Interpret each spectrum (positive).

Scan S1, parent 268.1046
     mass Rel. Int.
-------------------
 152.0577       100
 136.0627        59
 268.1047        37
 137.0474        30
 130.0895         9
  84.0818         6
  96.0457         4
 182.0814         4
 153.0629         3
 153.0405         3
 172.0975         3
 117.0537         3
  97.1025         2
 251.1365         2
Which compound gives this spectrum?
C10H14N5O4+; most likely C10H13N5O4 as [M+H]+. No structure assigned. Class: Purine nucleosides. tR 62 s.
Peak assignments: 84.0818: C5H10N+ | 96.0457: C5H6NO+ | 136.0627: C5H6N5+ | 152.0577: C5H6N5O+ | 268.1047: C10H14N5O4+ precursor
Candidates for C10H13N5O4 [M+H]+, with the chance of each: 2'-Deoxyguanosine, N=c1nc(O)c2ncn(C3CC(O)C(CO)O3)c2[nH]1: 0.14 | other: 0.86

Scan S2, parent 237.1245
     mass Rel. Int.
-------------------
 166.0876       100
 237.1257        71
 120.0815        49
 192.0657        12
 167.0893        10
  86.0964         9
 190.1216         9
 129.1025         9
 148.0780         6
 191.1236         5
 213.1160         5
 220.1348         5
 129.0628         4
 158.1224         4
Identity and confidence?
The ion is C12H17N2O3+. Class: Carboxylic acids and derivatives. tR 112 s.
Peak assignments: 86.0964: C5H12N+ | 120.0815: C8H10N+ | 129.1025: C6H13N2O+ | 166.0876: C9H12NO2+ | 192.0657: C10H10NO3+ | 237.1257: C12H17N2O3+ precursor
Candidates for C12H16N2O3 [M+H]+, with the chance of each: Ala-phe, CC(N)C(=O)NC(Cc1ccccc1)C(=O)O: 0.29 | 2-(ethylcarbamoylamino)-3-phenylpropanoic acid, CCNC(=O)NC(Cc1ccccc1)C(=O)O: 0.08 | beta-Ala-Phe, NCCC(=O)NC(Cc1ccccc1)C(=O)O: 0.03 | other: 0.60

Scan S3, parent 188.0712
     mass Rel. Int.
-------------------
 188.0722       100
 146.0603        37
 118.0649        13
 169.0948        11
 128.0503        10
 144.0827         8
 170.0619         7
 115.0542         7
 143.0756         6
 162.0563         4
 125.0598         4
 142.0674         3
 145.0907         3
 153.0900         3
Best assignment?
The ion is C11H10NO2+. tR 113 s.
Peak assignments: 115.0542: C9H7+ | 118.0649: C8H8N+ | 128.0503: C9H6N+ | 146.0603: C9H8NO+ | 162.0563: C9H8NO2+ | 170.0619: C11H8NO+ | 188.0722: C11H10NO2+ precursor

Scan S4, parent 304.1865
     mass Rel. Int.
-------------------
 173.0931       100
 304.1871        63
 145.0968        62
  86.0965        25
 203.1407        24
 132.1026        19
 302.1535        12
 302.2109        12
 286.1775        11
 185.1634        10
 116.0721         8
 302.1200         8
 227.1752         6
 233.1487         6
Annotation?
C13H26N3O5+; most likely C13H25N3O5 as [M+H]+. No structure assigned. tR 114 s.
Peak assignments: 86.0965: C5H12N+ | 116.0721: C5H10NO2+ | 132.1026: C6H14NO2+ | 145.0968: C6H13N2O2+ | 173.0931: C7H13N2O3+ | 203.1407: C9H19N2O3+ | 227.1752: C12H23N2O2+ | 233.1487: C10H21N2O4+ | 286.1775: C13H24N3O4+ | 304.1871: C13H26N3O5+ precursor

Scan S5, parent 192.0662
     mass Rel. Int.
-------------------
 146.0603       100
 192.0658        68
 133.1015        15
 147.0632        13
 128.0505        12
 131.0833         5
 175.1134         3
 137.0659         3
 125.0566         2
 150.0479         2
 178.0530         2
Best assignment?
C10H10NO3+; most likely C10H9NO3 as [M+H]+. No structure assigned. tR 141 s.
Peak assignments: 128.0505: C9H6N+ | 146.0603: C9H8NO+ | 192.0658: C10H10NO3+ precursor
Candidates for C10H9NO3 [M+H]+, with the chance of each: 5-hydroxyindole-3-acetic acid, O=C(O)Cc1c[nH]c2ccc(O)cc12: 0.42 | (2-oxo-2,3-dihydro-1H-indol-3-yl)acetic acid, O=C(O)CC1C(O)=Nc2ccccc21: 0.12 | other: 0.46

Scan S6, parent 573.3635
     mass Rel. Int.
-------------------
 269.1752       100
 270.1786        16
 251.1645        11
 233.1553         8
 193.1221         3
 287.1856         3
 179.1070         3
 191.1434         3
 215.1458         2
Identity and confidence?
The ion is C30H53O10+. tR 144 s.
Peak assignments: 233.1553: C15H21O2+ | 251.1645: C15H23O3+ | 269.1752: C15H25O4+

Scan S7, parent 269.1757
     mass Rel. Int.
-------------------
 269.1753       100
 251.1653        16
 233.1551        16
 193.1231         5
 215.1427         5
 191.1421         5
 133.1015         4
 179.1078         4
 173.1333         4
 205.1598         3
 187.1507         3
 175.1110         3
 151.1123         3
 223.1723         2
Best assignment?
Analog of 14-Hydroxy-Parthenolide (C=C1C(=O)OC2C1CCC(CO)=CCCC1(C)OC21); mass difference +4.0313, +H4. Ion C15H25O4+, neutral C15H24O4. Treat the relationship as a lead only. Co-elutes with S6, which gives this ion as a fragment: possibly formed in the source. tR 145 s.
Peak assignments: 133.1015: C10H13+ | 151.1123: C10H15O+ | 173.1333: C13H17+ | 175.1110: C12H15O+ | 191.1421: C13H19O+ | 193.1231: C12H17O2+ | 205.1598: C14H21O+ | 215.1427: C15H19O+ | 233.1551: C15H21O2+ | 251.1653: C15H23O3+ | 269.1753: C15H25O4+ precursor

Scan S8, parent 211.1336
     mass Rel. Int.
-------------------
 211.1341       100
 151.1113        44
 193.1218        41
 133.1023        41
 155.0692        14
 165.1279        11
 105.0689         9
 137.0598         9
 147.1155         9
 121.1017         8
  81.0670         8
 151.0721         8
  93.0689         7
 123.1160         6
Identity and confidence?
C12H18O3, [M+H]+: Jasmonic acid or an isomer (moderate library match). CCC=CCC1C(=O)CCC1CC(=O)O. Compound class: Lipids and lipid-like molecules / Fatty Acyls. tR 151 s.
Peak assignments: 93.0689: C7H9+ | 105.0689: C8H9+ | 121.1017: C9H13+ | 123.1160: C9H15+ | 133.1023: C10H13+ | 137.0598: C8H9O2+ | 151.1113: C10H15O+ | 165.1279: C11H17O+ | 193.1218: C12H17O2+ | 211.1341: C12H19O3+ precursor

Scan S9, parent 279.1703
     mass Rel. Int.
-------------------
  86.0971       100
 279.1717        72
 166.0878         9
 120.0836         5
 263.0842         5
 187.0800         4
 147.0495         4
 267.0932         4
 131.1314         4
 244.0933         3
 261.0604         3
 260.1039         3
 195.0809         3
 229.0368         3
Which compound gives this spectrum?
C15H23N2O3+; most likely C15H22N2O3 as [M+H]+. No structure assigned. Class: Carboxylic acids and derivatives. tR 153 s.
Peak assignments: 86.0971: C5H12N+ | 166.0878: C9H12NO2+ | 279.1717: C15H23N2O3+ precursor
Candidates for C15H22N2O3 [M+H]+, with the chance of each: H-Leu-Phe-OH, CC(C)CC(N)C(=O)NC(Cc1ccccc1)C(=O)O: 0.14 | tolycaine, CCN(CC)CC(=O)Nc1c(C)cccc1C(=O)OC: 0.05 | H-Ile-Phe, CCC(C)C(N)C(=O)NC(Cc1ccccc1)C(=O)O: 0.03 | other: 0.78

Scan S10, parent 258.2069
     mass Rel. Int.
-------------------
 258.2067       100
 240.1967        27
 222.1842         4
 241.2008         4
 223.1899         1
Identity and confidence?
C14H28NO3+; most likely C14H27NO3 as [M+H]+. No structure assigned. tR 154 s.
Peak assignments: 222.1842: C14H24NO+ | 240.1967: C14H26NO2+ | 258.2067: C14H28NO3+ precursor
Candidates for C14H27NO3 [M+H]+, with the chance of each: CC1NC(CCCCCCCC(=O)O)CCC1O: 0.21 | other: 0.79

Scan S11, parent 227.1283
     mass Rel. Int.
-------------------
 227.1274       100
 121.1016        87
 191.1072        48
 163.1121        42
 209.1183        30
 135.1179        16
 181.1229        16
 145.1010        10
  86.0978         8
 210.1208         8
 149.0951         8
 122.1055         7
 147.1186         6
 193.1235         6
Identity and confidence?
The ion is C12H19O4+. tR 158 s.
Peak assignments: 121.1016: C9H13+ | 135.1179: C10H15+ | 145.1010: C11H13+ | 149.0951: C10H13O+ | 163.1121: C11H15O+ | 181.1229: C11H17O2+ | 191.1072: C12H15O2+ | 209.1183: C12H17O3+ | 227.1274: C12H19O4+ precursor

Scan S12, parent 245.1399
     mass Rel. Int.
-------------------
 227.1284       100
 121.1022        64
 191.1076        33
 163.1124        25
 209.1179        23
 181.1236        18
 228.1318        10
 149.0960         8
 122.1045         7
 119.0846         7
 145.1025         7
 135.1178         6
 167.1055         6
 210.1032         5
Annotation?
C12H21O5+; most likely C12H20O5 as [M+H]+. No structure assigned. tR 158 s.
Peak assignments: 119.0846: C9H11+ | 121.1022: C9H13+ | 135.1178: C10H15+ | 145.1025: C11H13+ | 149.0960: C10H13O+ | 163.1124: C11H15O+ | 181.1236: C11H17O2+ | 191.1076: C12H15O2+ | 209.1179: C12H17O3+ | 227.1284: C12H19O4+

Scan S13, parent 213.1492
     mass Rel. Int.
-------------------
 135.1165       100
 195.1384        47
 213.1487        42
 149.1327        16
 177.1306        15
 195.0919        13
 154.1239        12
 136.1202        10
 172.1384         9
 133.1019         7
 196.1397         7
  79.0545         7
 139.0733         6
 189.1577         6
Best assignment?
C12H21O3+; most likely C12H20O3 as [M+H]+. No structure assigned. tR 159 s.
Peak assignments: 79.0545: C6H7+ | 133.1019: C10H13+ | 135.1165: C10H15+ | 149.1327: C11H17+ | 195.1384: C12H19O2+ | 213.1487: C12H21O3+ precursor
Candidates for C12H20O3 [M+H]+, with the chance of each: Dihydrojasmonic Acid, CCCCCC1C(=O)CCC1CC(=O)O: 0.10 | other: 0.90

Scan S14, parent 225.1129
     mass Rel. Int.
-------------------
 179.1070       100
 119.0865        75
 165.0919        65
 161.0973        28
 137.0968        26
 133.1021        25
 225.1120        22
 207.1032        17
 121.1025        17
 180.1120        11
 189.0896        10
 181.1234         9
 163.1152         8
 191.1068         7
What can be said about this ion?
The ion is C12H17O4+. tR 164 s.
Peak assignments: 119.0865: C9H11+ | 121.1025: C9H13+ | 133.1021: C10H13+ | 137.0968: C9H13O+ | 161.0973: C11H13O+ | 165.0919: C10H13O2+ | 179.1070: C11H15O2+ | 181.1234: C11H17O2+ | 207.1032: C12H15O3+ | 225.1120: C12H17O4+ precursor

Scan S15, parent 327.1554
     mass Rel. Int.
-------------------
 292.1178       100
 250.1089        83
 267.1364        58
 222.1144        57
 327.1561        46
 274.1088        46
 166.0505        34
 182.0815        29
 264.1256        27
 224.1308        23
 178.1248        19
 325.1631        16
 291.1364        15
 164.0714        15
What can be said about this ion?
Ion formula probably C15H23N2O6+. tR 169 s.
Peak assignments: 164.0714: C9H10NO2+ | 166.0505: C8H8NO3+ | 182.0815: C9H12NO3+ | 222.1144: C12H16NO3+ | 250.1089: C13H16NO4+ | 264.1256: C14H18NO4+ | 267.1364: C13H19N2O4+ | 274.1088: C15H16NO4+ | 291.1364: C15H19N2O4+ | 292.1178: C15H18NO5+ | 327.1561: C15H23N2O6+ precursor

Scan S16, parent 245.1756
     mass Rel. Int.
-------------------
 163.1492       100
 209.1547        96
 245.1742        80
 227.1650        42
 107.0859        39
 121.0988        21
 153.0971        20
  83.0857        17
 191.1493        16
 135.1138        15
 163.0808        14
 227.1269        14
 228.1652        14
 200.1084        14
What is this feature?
The ion is C13H25O4+. tR 174 s.
Peak assignments: 83.0857: C6H11+ | 107.0859: C8H11+ | 163.1492: C12H19+ | 209.1547: C13H21O2+ | 227.1650: C13H23O3+ | 245.1742: C13H25O4+ precursor
Candidates for C13H24O4 [M+H]+, with the chance of each: SCB1, CC(C)CCCCC(O)C1C(=O)OCC1CO: 0.10 | SCB2, CCCCCCCC(O)C1C(=O)OCC1CO: 0.06 | CC(=O)CCCCCCCCC(O)CC(=O)O (in silico): 0.04 | other: 0.80

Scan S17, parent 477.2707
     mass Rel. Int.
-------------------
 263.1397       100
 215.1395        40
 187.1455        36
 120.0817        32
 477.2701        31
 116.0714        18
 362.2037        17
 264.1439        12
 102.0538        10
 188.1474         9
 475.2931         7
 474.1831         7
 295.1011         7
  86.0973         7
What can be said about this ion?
C24H37N4O6+; most likely C24H36N4O6 as [M+H]+. No structure assigned. Class: Polypeptides. tR 190 s.
Peak assignments: 86.0973: C5H12N+ | 116.0714: C5H10NO2+ | 120.0817: C8H10N+ | 187.1455: C9H19N2O2+ | 215.1395: C10H19N2O3+ | 263.1397: C14H19N2O3+ | 477.2701: C24H37N4O6+ precursor
Candidates for C24H36N4O6 [M+H]+, with the chance of each: CCC(C)C(NC(=O)C(N)C(C)O)C(=O)NC(Cc1ccccc1)C(=O)N1CCCC1C(=O)O (in silico): 0.11 | CC(C)CC(NC(=O)C(N)C(C)O)C(=O)NC(Cc1ccccc1)C(=O)N1CCCC1C(=O)O (in silico): 0.06 | other: 0.83

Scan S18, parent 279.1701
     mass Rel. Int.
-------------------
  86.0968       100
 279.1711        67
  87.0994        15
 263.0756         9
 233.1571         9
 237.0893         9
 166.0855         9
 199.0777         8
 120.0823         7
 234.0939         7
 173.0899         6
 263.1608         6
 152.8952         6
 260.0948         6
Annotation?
C15H23N2O3+; most likely C15H22N2O3 as [M+H]+. No structure assigned. Class: Carboxylic acids and derivatives. tR 193 s.
Peak assignments: 86.0968: C5H12N+ | 120.0823: C8H10N+ | 166.0855: C9H12NO2+ | 279.1711: C15H23N2O3+ precursor

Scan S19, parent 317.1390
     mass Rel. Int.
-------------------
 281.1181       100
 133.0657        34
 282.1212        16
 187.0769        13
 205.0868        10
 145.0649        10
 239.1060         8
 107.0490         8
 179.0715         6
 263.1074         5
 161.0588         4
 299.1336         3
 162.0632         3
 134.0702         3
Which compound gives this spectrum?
C18H21O5+; most likely C18H20O5 as [M+H]+. No structure assigned. tR 194 s.
Peak assignments: 107.0490: C7H7O+ | 133.0657: C9H9O+ | 145.0649: C10H9O+ | 161.0588: C10H9O2+ | 179.0715: C10H11O3+ | 187.0769: C12H11O2+ | 205.0868: C12H13O3+ | 239.1060: C16H15O2+ | 263.1074: C18H15O2+ | 281.1181: C18H17O3+

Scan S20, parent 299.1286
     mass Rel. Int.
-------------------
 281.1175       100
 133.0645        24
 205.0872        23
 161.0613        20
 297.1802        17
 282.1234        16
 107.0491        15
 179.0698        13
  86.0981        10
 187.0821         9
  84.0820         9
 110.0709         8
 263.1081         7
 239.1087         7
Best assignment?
The ion is C18H19O4+. tR 196 s.
Peak assignments: 107.0491: C7H7O+ | 133.0645: C9H9O+ | 161.0613: C10H9O2+ | 179.0698: C10H11O3+ | 205.0872: C12H13O3+ | 239.1087: C16H15O2+ | 263.1081: C18H15O2+ | 281.1175: C18H17O3+
Candidates for C18H18O4 [M+H]+, with the chance of each: Enterolactone, O=C1OCC(Cc2cccc(O)c2)C1Cc1cccc(O)c1: 0.25 | other: 0.75

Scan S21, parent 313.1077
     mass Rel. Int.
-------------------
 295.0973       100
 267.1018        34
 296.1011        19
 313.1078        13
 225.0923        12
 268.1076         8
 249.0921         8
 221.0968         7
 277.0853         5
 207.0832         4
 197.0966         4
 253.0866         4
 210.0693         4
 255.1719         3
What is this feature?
The ion is C18H17O5+. tR 205 s.
Peak assignments: 197.0966: C14H13O+ | 221.0968: C16H13O+ | 225.0923: C15H13O2+ | 249.0921: C17H13O2+ | 267.1018: C17H15O3+ | 277.0853: C18H13O3+ | 295.0973: C18H15O4+ | 313.1078: C18H17O5+ precursor

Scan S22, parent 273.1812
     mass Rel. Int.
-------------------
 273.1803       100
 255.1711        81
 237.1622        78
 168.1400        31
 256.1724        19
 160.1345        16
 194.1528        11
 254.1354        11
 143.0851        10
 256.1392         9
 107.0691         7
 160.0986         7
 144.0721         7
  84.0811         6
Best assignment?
Ion formula probably C13H25N2O4+. tR 211 s.
Peak assignments: 84.0811: C5H10N+ | 143.0851: C11H11+ | 160.1345: C8H18NO2+ | 168.1400: C10H18NO+ | 194.1528: C12H20NO+ | 237.1622: C13H21N2O2+ | 255.1711: C13H23N2O3+ | 273.1803: C13H25N2O4+ precursor

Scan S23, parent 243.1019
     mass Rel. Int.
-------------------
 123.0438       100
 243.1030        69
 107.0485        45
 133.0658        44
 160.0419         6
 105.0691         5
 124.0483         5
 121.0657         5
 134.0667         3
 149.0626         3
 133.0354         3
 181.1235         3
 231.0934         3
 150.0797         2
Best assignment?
C15H14O3, [M+H]+: Equol or an isomer (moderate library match). Oc1ccc(C2COc3cc(O)ccc3C2)cc1. Belongs to Isoflavonoids. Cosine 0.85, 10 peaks. tR 264 s.
Peak assignments: 105.0691: C8H9+ | 107.0485: C7H7O+ | 121.0657: C8H9O+ | 123.0438: C7H7O2+ | 133.0658: C9H9O+ | 243.1030: C15H15O3+ precursor

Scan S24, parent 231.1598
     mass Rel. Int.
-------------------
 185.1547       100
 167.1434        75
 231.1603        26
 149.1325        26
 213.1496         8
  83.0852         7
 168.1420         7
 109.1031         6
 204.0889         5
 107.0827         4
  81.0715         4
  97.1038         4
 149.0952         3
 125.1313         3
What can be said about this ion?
C12H23O4+; most likely C12H22O4 as [M+H]+. No structure assigned. tR 289 s.
Peak assignments: 83.0852: C6H11+ | 149.1325: C11H17+ | 167.1434: C11H19O+ | 185.1547: C11H21O2+ | 213.1496: C12H21O3+ | 231.1603: C12H23O4+ precursor

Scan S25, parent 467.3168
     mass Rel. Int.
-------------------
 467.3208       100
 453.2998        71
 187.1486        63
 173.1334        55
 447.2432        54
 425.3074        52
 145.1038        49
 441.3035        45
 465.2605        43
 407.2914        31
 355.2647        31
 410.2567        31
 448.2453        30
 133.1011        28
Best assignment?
The ion is C30H43O4+. tR 309 s.
Peak assignments: 133.1011: C10H13+ | 173.1334: C13H17+ | 187.1486: C14H19+ | 355.2647: C24H35O2+ | 425.3074: C28H41O3+ | 441.3035: C28H41O4+ | 453.2998: C29H41O4+ | 467.3208: C30H43O4+ precursor

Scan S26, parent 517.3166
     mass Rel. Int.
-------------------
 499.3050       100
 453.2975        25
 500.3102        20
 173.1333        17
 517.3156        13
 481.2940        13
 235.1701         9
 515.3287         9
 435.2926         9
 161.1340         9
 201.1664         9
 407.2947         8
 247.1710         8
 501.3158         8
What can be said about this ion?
C30H45O7+; most likely C30H44O7 as [M+H]+. No structure assigned. tR 319 s.
Peak assignments: 161.1340: C12H17+ | 173.1333: C13H17+ | 235.1701: C15H23O2+ | 247.1710: C16H23O2+ | 407.2947: C28H39O2+ | 435.2926: C29H39O3+ | 453.2975: C29H41O4+ | 481.2940: C30H41O5+ | 499.3050: C30H43O6+ | 517.3156: C30H45O7+ precursor

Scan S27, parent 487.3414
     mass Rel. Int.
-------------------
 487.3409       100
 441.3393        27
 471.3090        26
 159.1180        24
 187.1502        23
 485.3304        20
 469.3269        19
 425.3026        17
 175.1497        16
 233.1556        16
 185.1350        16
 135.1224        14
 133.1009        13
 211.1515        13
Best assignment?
The ion is C30H47O5+. tR 329 s.
Peak assignments: 133.1009: C10H13+ | 159.1180: C12H15+ | 175.1497: C13H19+ | 187.1502: C14H19+ | 233.1556: C15H21O2+ | 425.3026: C28H41O3+ | 441.3393: C29H45O3+ | 471.3090: C29H43O5+ | 487.3409: C30H47O5+ precursor
Candidates for C30H46O5 [M+H]+, with the chance of each: Quillaic acid, CC1(C)CCC2(C(=O)O)C(O)CC3(C)C(=CCC4C5(C)CCC(O)C(C)(C=O)C5CCC43C)C2C1: 0.10 | other: 0.90

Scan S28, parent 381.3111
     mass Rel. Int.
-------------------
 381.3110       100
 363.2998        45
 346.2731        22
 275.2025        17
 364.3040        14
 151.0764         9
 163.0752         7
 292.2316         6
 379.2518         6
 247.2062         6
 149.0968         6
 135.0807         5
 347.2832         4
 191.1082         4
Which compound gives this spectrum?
Ion formula probably C22H41N2O3+. tR 332 s.
Peak assignments: 135.0807: C9H11O+ | 149.0968: C10H13O+ | 151.0764: C9H11O2+ | 163.0752: C10H11O2+ | 191.1082: C12H15O2+ | 247.2062: C17H27O+ | 346.2731: C22H36NO2+ | 363.2998: C22H39N2O2+ | 381.3110: C22H41N2O3+ precursor

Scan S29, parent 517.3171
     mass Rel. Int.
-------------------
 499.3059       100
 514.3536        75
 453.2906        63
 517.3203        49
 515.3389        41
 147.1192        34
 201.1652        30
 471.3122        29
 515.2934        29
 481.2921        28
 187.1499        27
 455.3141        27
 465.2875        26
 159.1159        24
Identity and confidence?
The ion is C30H45O7+. tR 340 s.
Peak assignments: 159.1159: C12H15+ | 187.1499: C14H19+ | 201.1652: C15H21+ | 455.3141: C29H43O4+ | 465.2875: C26H41O7+ | 471.3122: C29H43O5+ | 481.2921: C30H41O5+ | 499.3059: C30H43O6+ | 517.3203: C30H45O7+ precursor

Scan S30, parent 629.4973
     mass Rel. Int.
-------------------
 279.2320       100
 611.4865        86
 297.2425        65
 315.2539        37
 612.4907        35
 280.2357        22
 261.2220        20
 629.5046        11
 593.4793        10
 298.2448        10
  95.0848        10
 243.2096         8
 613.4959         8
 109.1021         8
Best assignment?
The ion is C36H69O8+. tR 367 s.
Peak assignments: 95.0848: C7H11+ | 109.1021: C8H13+ | 243.2096: C18H27+ | 261.2220: C18H29O+ | 279.2320: C18H31O2+ | 297.2425: C18H33O3+ | 315.2539: C18H35O4+ | 593.4793: C36H65O6+ | 611.4865: C36H67O7+ | 629.5046: C36H69O8+ precursor

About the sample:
Organism or sample type: Mus musculus
MS platform: maXis
Preparation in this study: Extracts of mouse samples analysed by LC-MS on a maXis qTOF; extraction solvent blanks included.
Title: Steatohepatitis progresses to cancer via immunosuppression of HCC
